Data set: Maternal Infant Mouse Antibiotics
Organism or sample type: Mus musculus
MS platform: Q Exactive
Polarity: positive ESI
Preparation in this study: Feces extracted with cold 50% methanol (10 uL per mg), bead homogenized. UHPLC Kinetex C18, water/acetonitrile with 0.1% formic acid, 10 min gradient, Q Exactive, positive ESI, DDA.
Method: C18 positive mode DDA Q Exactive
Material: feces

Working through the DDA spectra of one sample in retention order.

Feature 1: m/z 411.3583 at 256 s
tall, >25%: m/z 60.0449 [C2H6NO+], 69.0703 [C5H9+], 72.0811 [C4H10N+], 81.0701 [C6H9+], 93.0701 [C7H9+], 95.0857 [C7H11+], 107.0857 [C8H11+], 109.1014 [C8H13+], 119.0856 [C9H11+], 121.1014, 135.1170 [C10H15+], 209.0593, 376.3217 [C24H42NO2+ loss of H2O + NH3], 393.3479 [C24H45N2O2+ loss of H2O], 411.3587 [C24H47N2O3+ (precursor)]
medium, 5-25%: m/z 85.0286 [C4H5O2+], 123.1170 [C9H15+], 149.1326 [C11H17+]
Call: Best ion formula, uncertain: C24H47N2O3+. Estimated probability 0.54.

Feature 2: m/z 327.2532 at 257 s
tall, >25%: m/z 67.0547 [C5H7+], 81.0701 [C6H9+], 83.0858 [C6H11+], 93.0700 [C7H9+], 95.0856 [C7H11+], 97.1013 [C7H13+], 107.0856 [C8H11+], 125.0963 [C8H13O+], 133.1014 [C10H13+], 171.1017, 189.1123, 275.2010 [C18H27O2+ loss of CH8O2], 277.2165
medium, 5-25%: m/z 79.0545 [C6H7+], 109.1013 [C8H13+], 119.0856 [C9H11+], 121.1013, 147.1170 [C11H15+]
Call: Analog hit: FA 18:2;O3 | [M+H-H2O]+ | delta +16.0313 | +CH4. That gives C19H35O4+. Treat the relationship as a lead only.

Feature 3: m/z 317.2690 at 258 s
tall, >25%: m/z 55.0548, 69.0703, 81.0701 [C6H9+], 83.0857 [C6H11+], 95.0857 [C7H11+], 97.1013 [C7H13+], 109.1013 [C8H13+], 111.1170 [C8H15+], 121.1013, 135.1170 [C10H15+], 149.1327 [C11H17+], 245.2267 [C18H29+ loss of H8O4], 263.2373 [C18H31O+ loss of 3 H2O], 281.2478 [C18H33O2+ loss of 2 H2O]
medium, 5-25%: m/z 57.0704, 67.0546, 133.1013 [C10H13+], 163.1483 [C12H19+]
Call: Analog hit: 8-hydroxy-8-(3-octyloxiran-2-yl)octanoic acid | CCCCCCCCC1OC1C(O)CCCCCCC(=O)O | [M+H]+ | delta +2.0157 | +H2. Ion C18H37O4+, neutral C18H36O4. Treat the relationship as a lead only.

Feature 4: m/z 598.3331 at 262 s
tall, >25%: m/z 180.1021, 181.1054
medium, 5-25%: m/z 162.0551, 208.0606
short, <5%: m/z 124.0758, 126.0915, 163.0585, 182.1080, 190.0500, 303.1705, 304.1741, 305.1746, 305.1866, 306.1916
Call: Unassigned.

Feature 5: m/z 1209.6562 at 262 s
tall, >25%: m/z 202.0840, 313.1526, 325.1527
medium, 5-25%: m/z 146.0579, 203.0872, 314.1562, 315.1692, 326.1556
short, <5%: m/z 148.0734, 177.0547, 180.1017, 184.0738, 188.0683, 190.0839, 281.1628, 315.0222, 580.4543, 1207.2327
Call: Unassigned.

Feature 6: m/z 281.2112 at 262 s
tall, >25%: m/z 67.0546 [C5H7+], 81.0702 [C6H9+], 83.0858 [C6H11+], 93.0700 [C7H9+], 95.0857 [C7H11+], 107.0857 [C8H11+], 121.1014, 133.1014 [C10H13+], 135.1170 [C10H15+], 137.0963 [C9H13O+], 147.1170 [C11H15+], 151.1120 [C10H15O+], 213.1638 [C16H21+ loss of CH8O3], 231.1746 [C16H23O+ loss of CH6O2], 249.1852 [C16H25O2+ loss of CH4O], 281.2113 [C17H29O3+ (precursor)]
medium, 5-25%: m/z 79.0545 [C6H7+], 109.1013 [C8H13+]
Call: Composition C17H29O3+; not identified further. Estimated probability 1.00.

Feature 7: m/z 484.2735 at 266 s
tall, >25%: m/z 126.0222 [C2H8NO3S+], 151.0757 [C9H11O2+]
medium, 5-25%: m/z 81.0702 [C6H9+], 95.0857 [C7H11+], 109.1013 [C8H13+], 146.0603 [C9H8NO+], 152.0790, 175.1121 [C12H15O+], 189.1276 [C13H17O+], 191.1069 [C12H15O2+], 192.0656 [C10H10NO3+], 205.1228 [C13H17O2+], 275.2010 [C18H27O2+], 359.2586 [C23H35O3+]
short, <5%: m/z 107.0856 [C8H11+], 123.1169 [C9H15+], 334.2052 [C16H32NO4S+], 346.2055 [C17H32NO4S+]
Call: C25H42NO6S+; most likely C25H41NO6S as [M+H]+. No structure assigned. Class: Prenol lipids. Estimated probability 0.95.
Chance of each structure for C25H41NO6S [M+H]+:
Cc1c(O)cc2c(c1C)OC(C)(CCCC(C)CCCC(C)C(=O)NCCS(=O)(=O)O)CC2 (in silico): 20%
something else: 80%

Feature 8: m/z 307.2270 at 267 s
tall, >25%: m/z 81.0701 [C6H9+], 95.0857 [C7H11+], 109.1014 [C8H13+], 111.0806 [C7H11O+], 151.1120 [C10H15O+]
medium, 5-25%: m/z 69.0703 [C5H9+], 71.0860 [C5H11+], 93.0700 [C7H9+], 95.0493 [C6H7O+], 99.0806 [C6H11O+], 107.0857 [C8H11+], 121.1014, 123.1170 [C9H15+], 177.1275 [C12H17O+], 228.0482, 275.2012, 276.0152, 307.2271 [C19H31O3+ (precursor)]
Call: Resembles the [M+H]+ spectrum of FA 18:3;O (m/z 295.2268); the precursor differs by +C. That gives C19H30O3 ([M+H]+). The scaffold is a hypothesis.

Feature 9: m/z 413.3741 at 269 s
tall, >25%: m/z 72.0812 [C4H10N+], 189.1276 [C13H17O+], 378.3372 [C24H44NO2+ loss of H2O + NH3], 379.3408, 395.3638 [C24H47N2O2+ loss of H2O], 413.3743 [C24H49N2O3+ (precursor)]
medium, 5-25%: m/z 67.0546 [C5H7+], 69.0703 [C5H9+], 81.0702 [C6H9+], 95.0857 [C7H11+], 109.1014 [C8H13+], 119.0858 [C9H11+], 121.1014, 135.0806 [C9H11O+], 135.1169 [C10H15+], 149.0963 [C10H13O+], 175.1120 [C12H15O+], 396.3683
Call: C24H49N2O3+; most likely C24H48N2O3 as [M+H]+. No structure assigned. Estimated probability 0.74.

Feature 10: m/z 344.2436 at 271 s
tall, >25%: m/z 165.0913 [C10H13O2+]
medium, 5-25%: m/z 105.0337 [C7H5O+], 107.0704 [C4H11O3+], 119.0857 [C9H11+], 137.0600 [C8H9O2+], 147.0806 [C10H11O+], 163.0756 [C10H11O2+], 163.1331 [C8H19O3+], 166.0946
short, <5%: m/z 81.0702, 89.0599, 93.0700, 95.0857, 106.0370, 109.1014, 138.0633, 164.0790, 164.1364
Call: C18H34NO5+; most likely C18H30O5 as [M+NH4]+. No structure assigned. Estimated probability 0.91.

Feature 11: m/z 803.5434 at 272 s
tall, >25%: m/z 315.2299 [C19H32NaO2+], 413.2668 [C24H38NaO4+]
medium, 5-25%: m/z 81.0701 [C6H9+], 95.0857 [C7H11+], 293.2476 [C19H33O2+], 294.2514, 333.2403 [C19H34NaO3+], 414.2705
short, <5%: m/z 67.0548, 70.0655, 89.0599, 109.1013, 123.1170, 261.2221, 280.2639, 316.2332, 367.2162, 415.2722
Call: Composition C48H76NaO8+; not identified further. Estimated probability 0.97.

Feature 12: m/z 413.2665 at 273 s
tall, >25%: m/z 85.0287 [C4H5O2+], 95.0857 [C7H11+], 413.2669 [C24H38NaO4+ (precursor)]
medium, 5-25%: m/z 60.0813, 67.0547 [C5H7+], 69.0703 [C5H9+], 81.0702 [C6H9+], 93.0700 [C7H9+], 97.1013 [C7H13+], 107.0857 [C8H11+], 109.1013 [C8H13+], 119.0857 [C9H11+], 121.1014, 133.1015 [C10H13+], 135.1170 [C10H15+], 136.0619, 161.1326 [C12H17+], 175.1119 [C12H15O+]
Call: Composition C24H38NaO4+; not identified further. Estimated probability 0.91. May be an in-source fragment of 11.

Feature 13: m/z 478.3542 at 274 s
tall, >25%: m/z 143.1069 [C8H15O2+], 151.0756 [C9H11O2+], 191.1069 [C12H15O2+]
medium, 5-25%: m/z 81.0701 [C6H9+], 95.0856 [C7H11+], 104.1071, 107.0857 [C8H11+], 109.1014 [C8H13+], 121.1014, 125.0963 [C8H13O+], 133.1014 [C10H13+], 149.0964 [C10H13O+], 152.0790, 159.1171 [C12H15+], 184.0736 [C9H12O4+•], 192.1102, 201.1640 [C15H21+], 205.1226 [C13H17O2+]
Call: C28H48NO5+; most likely C28H44O5 as [M+NH4]+. No structure assigned. Class: Prenol lipids. Estimated probability 0.99.

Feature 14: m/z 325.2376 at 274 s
tall, >25%: m/z 81.0701 [C6H9+], 93.0700 [C7H9+], 95.0856 [C7H11+], 119.0857 [C9H11+], 133.1014 [C10H13+], 275.2009 [C18H27O2+ loss of CH6O2]
medium, 5-25%: m/z 67.0547 [C5H7+], 83.0858 [C6H11+], 91.0543 [C7H7+], 107.0857 [C8H11+], 109.1013 [C8H13+], 121.1013, 131.0857 [C10H11+], 135.1170 [C10H15+], 145.1013 [C11H13+], 147.1170 [C11H15+], 159.1171 [C12H15+], 276.2043
Call: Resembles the [M+H-H2O]+ spectrum of FA 18:2;O3 (m/z 311.2217); the precursor differs by +CH2. That gives C19H33O4+. Most simply one more CH2 (methylated form or homolog), position undetermined. The scaffold is a hypothesis.

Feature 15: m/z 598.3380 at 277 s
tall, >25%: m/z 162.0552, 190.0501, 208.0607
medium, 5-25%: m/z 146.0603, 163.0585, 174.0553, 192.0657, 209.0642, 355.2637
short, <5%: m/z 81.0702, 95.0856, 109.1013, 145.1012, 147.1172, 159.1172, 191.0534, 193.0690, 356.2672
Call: Not annotated.

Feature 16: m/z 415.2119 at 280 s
tall, >25%: m/z 119.0858 [C9H11+]
medium, 5-25%: m/z 81.0702 [C6H9+], 95.0857 [C7H11+], 107.0857 [C8H11+], 109.1014 [C8H13+], 120.0891, 123.1169 [C9H15+], 135.0807 [C9H11O+]
short, <5%: m/z 67.0547 [C5H7+], 69.0703, 83.0858, 85.0286, 93.0701, 97.1013 [C7H13+], 111.1171, 135.1171, 137.1326, 147.1172
Call: Best ion formula, uncertain: C24H31O6+. Estimated probability 0.83.

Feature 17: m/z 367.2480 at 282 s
tall, >25%: m/z 293.2115 [C18H29O3+ loss of C3H6O2], 367.2464 [C21H35O5+ (precursor)]
medium, 5-25%: m/z 55.0548 [C4H7+], 67.0547 [C5H7+], 69.0703 [C5H9+], 71.0859 [C5H11+], 81.0702 [C6H9+], 93.0700 [C7H9+], 95.0857 [C7H11+], 97.1014 [C7H13+], 99.0806 [C6H11O+], 107.0857 [C8H11+], 109.1014 [C8H13+], 125.0963 [C8H13O+], 219.1748 [C15H23O+], 275.2010 [C18H27O2+ loss of C3H8O3], 294.2148, 350.3058
Call: Composition C21H35O5+; not identified further. Estimated probability 0.96.

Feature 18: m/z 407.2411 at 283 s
tall, >25%: m/z 95.0856 [C7H11+], 353.2480, 407.2409 [C21H36NaO6+ (precursor)]
medium, 5-25%: m/z 67.0547 [C5H7+], 81.0702 [C6H9+], 93.0700 [C7H9+], 107.0857 [C8H11+], 109.1013 [C8H13+], 114.0916, 119.0856 [C9H11+], 121.1014, 133.1013 [C10H13+], 135.1170 [C10H15+], 149.1326 [C11H17+], 159.1172 [C12H15+], 335.2374, 354.2515, 371.2586
Call: C21H36NaO6+; most likely C21H36O6 as [M+Na]+. No structure assigned. Another ion of the same compound would help confirm this. Estimated probability 0.93.

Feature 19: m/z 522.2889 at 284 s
tall, >25%: m/z 165.0913 [C10H13O2+]
medium, 5-25%: m/z 81.0701 [C6H9+], 109.1014 [C8H13+], 121.1015, 126.0221 [C2H8NO3S+], 135.1171 [C10H15+], 149.0964 [C10H13O+], 166.0945, 189.1276 [C13H17O+]
short, <5%: m/z 95.0857 [C7H11+], 107.0857 [C8H11+], 123.1171 [C9H15+], 133.1015, 147.1171 [C11H15+], 149.1329, 150.0586 [C5H12NO2S+], 205.1226 [C13H17O2+], 234.0801
Call: Composition C28H44NO6S+; not identified further. Estimated probability 0.91.

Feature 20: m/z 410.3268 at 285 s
tall, >25%: m/z 357.2793 [C24H37O2+ loss of 2 H2O + NH3], 358.2826
medium, 5-25%: m/z 81.0701 [C6H9+], 95.0856 [C7H11+], 107.0856 [C8H11+], 109.1013 [C8H13+], 121.1013, 135.1170 [C10H15+], 147.1170 [C11H15+], 149.1327 [C11H17+], 161.1327 [C12H17+], 175.1483 [C13H19+], 195.1382 [C12H19O2+], 215.1797 [C16H23+], 221.1539 [C14H21O2+], 243.2111, 247.1696, 339.2687 [C24H35O+ loss of H9NO3]
Call: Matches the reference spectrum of Deoxycholic acid. Formula C24H40O4, ion [M+NH4]+, structure CC(CCC(=O)O)C1CCC2C3CCC4CC(O)CCC4(C)C3CC(O)C12C. Ambiguous: ChenoDeoxyCholic acid (CC(CCC(=O)O)C1CCC2C3C(O)CC4CC(O)CCC4(C)C3CCC12C) fits too.

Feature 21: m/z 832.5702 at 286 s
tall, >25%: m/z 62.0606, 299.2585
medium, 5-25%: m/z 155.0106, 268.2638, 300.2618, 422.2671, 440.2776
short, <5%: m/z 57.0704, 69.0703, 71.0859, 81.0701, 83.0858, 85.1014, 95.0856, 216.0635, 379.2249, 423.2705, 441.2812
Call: No annotation.

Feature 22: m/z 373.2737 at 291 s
tall, >25%: m/z 85.0286 [C4H5O2+]
medium, 5-25%: m/z 60.0813, 86.0319, 95.0605, 112.0870
short, <5%: m/z 57.0704, 81.0701, 95.0856, 109.1013, 144.1021, 151.0755, 189.1274, 211.2058, 313.2375, 314.2411, 337.2530, 355.2635 [C24H35O2+ loss of H2O], 373.2740 [C24H37O3+ (precursor)]
Call: Composition C24H37O3+; not identified further. May be an in-source fragment. Estimated probability 0.92.

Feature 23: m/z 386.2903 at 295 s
tall, >25%: m/z 67.0547, 79.0545 [C6H7+], 81.0702 [C6H9+], 85.0287, 93.0701 [C7H9+], 95.0857 [C7H11+], 107.0857 [C8H11+], 109.1013 [C8H13+], 119.0858 [C9H11+], 121.1014, 126.0221, 133.1014 [C10H13+], 135.1171 [C10H15+], 147.1170 [C11H15+], 149.1327 [C11H17+], 159.1172 [C12H15+], 259.2064 [C18H27O+], 261.2217 [C18H29O+]
Call: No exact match. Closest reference: MG 18:3 ([M+NH4]+ 370.2952), shifted by +15.9949 (+O). Ion C21H40NO5+, neutral C21H36O5. The scaffold is a hypothesis.

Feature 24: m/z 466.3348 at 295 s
tall, >25%: m/z 75.0267 [C3H7S+], 430.3145 [C27H44NOS+ loss of 2 H2O]
medium, 5-25%: m/z 92.0530 [C3H10NS+], 107.0857 [C8H11+], 135.1171 [C10H15+], 147.1171 [C11H15+], 161.1328 [C12H17+], 174.0950 [C8H16NOS+], 215.1799 [C16H23+], 321.2581 [C24H33+], 339.2689 [C24H35O+], 431.3178, 448.3248 [C27H46NO2S+ loss of H2O]
short, <5%: m/z 81.0702 [C6H9+], 95.0857, 121.1014, 149.1328, 201.1642 [C15H21+]
Call: C27H48NO3S+; most likely C27H47NO3S as [M+H]+. No structure assigned. Estimated probability 0.98.
Chance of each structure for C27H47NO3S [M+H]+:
CSCCNC(=O)CCC(C)C1CCC2C3CCC4CC(O)CCC4(C)C3CC(O)C12C: 43%
CSCCNC(=O)CCC(C)C1CCC2C3C(O)CC4CC(O)CCC4(C)C3CCC12C: 19%
something else: 38%

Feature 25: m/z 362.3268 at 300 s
tall, >25%: m/z 57.0705 [C4H9+], 67.0546 [C5H7+], 69.0703 [C5H9+], 81.0702 [C6H9+], 83.0857 [C6H11+], 95.0856 [C7H11+], 97.1013 [C7H13+], 109.1013 [C8H13+], 111.1170 [C8H15+], 121.1013, 123.1169 [C9H15+], 126.0223, 135.1169 [C10H15+], 149.1325 [C11H17+], 245.2269 [C18H29+], 263.2373 [C18H31O+ loss of C2H13NO3], 281.2477 [C18H33O2+ loss of C2H11NO2], 313.2741 [C19H37O3+ loss of CH7NO]
Call: C20H44NO4+; most likely C20H40O4 as [M+NH4]+. No structure assigned. Class: Fatty Acyls. Estimated probability 0.99.
Chance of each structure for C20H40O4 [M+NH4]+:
9,10-dimethoxyoctadecanoic acid, CCCCCCCCC(OC)C(CCCCCCCC(=O)O)OC: 8%
10,12-dimethoxyoctadecanoic acid, CCCCCCC(CC(CCCCCCCCC(=O)O)OC)OC: 5%
something else: 87%

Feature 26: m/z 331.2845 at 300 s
tall, >25%: m/z 55.0548 [C4H7+], 67.0546 [C5H7+], 69.0703 [C5H9+], 81.0701 [C6H9+], 83.0857 [C6H11+], 95.0856 [C7H11+], 97.1013 [C7H13+], 109.1013 [C8H13+], 111.1170 [C8H15+], 121.1013, 123.1169 [C9H15+], 133.1013 [C10H13+], 135.1170 [C10H15+], 149.1327 [C11H17+], 163.1483 [C12H19+], 245.2267 [C18H29+ loss of CH10O4], 263.2372 [C18H31O+ loss of CH8O3], 281.2477 [C18H33O2+ loss of CH6O2]
Call: Composition C19H39O4+; not identified further. Class: Fatty Acyls. Estimated probability 1.00.

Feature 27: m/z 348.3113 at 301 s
tall, >25%: m/z 67.0547 [C5H7+], 69.0703 [C5H9+], 81.0701 [C6H9+], 83.0857 [C6H11+], 95.0856 [C7H11+], 97.1013 [C7H13+], 109.1013 [C8H13+], 110.1046, 155.1069 [C9H15O2+], 156.1103, 173.1174 [C9H17O3+], 174.1208, 187.1330 [C10H19O3+], 188.1364, 245.2267 [C18H29+], 263.2372 [C18H31O+ loss of CH11NO3], 281.2477 [C18H33O2+ loss of CH9NO2], 313.2738 [C19H37O3+ loss of H2O + NH3]
Call: C19H42NO4+; most likely C19H38O4 as [M+NH4]+. No structure assigned. Class: Fatty Acyls. Estimated probability 0.95.
Chance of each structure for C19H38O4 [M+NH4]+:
9-hydroxy-10-methoxyoctadecanoic acid, CCCCCCCCC(OC)C(O)CCCCCCCC(=O)O: 23%
methyl 9,18-dihydroxyoctadecanoate, COC(=O)CCCCCCCC(O)CCCCCCCCCO: 8%
10-hydroxy-9-methoxyoctadecanoic acid, CCCCCCCCC(O)C(CCCCCCCC(=O)O)OC: 7%
methyl 10,18-dihydroxyoctadecanoate, COC(=O)CCCCCCCCC(O)CCCCCCCCO: 4%
something else: 58%

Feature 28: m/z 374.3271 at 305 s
tall, >25%: m/z 81.0701 [C6H9+], 86.0602 [C4H8NO+], 90.0551 [C3H8NO2+], 95.0857 [C7H11+], 102.0552 [C4H8NO2+], 132.0658 [C5H10NO3+], 163.0757, 177.0912, 278.2484 [C18H32NO+ loss of C3H12O3], 310.3109 [C20H40NO+ loss of CH2O2 + H2O], 356.3169 [C21H42NO3+ loss of H2O], 374.3269 [C21H44NO4+ (precursor)]
medium, 5-25%: m/z 58.0657 [C3H8N+], 67.0547 [C5H7+], 69.0703 [C5H9+], 109.1015 [C8H13+], 326.3060 [C20H40NO2+ loss of CH4O2], 328.3216 [C20H42NO2+ loss of CH2O2]
Call: C21H44NO4+; most likely C21H43NO4 as [M+H]+. No structure assigned. Estimated probability 0.94.
Chance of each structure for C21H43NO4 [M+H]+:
CCCCCCCCCCCCCCCC(O)C(CO)NC(C)C(=O)O (in silico): 20%
something else: 80%

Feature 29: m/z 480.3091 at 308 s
tall, >25%: m/z 308.2952 [C20H38NO+]
medium, 5-25%: m/z 309.2986, 339.2899 [C21H39O3+]
short, <5%: m/z 55.0548, 57.0704, 67.0547, 69.0703, 81.0702, 83.0858, 93.0700, 95.0857, 97.1014, 107.0857, 109.1014, 121.1014, 135.1171, 151.0757, 340.2934
Call: [M+H]+ of LPE 18:1, C23H46NO7P. Estimated probability 0.91.
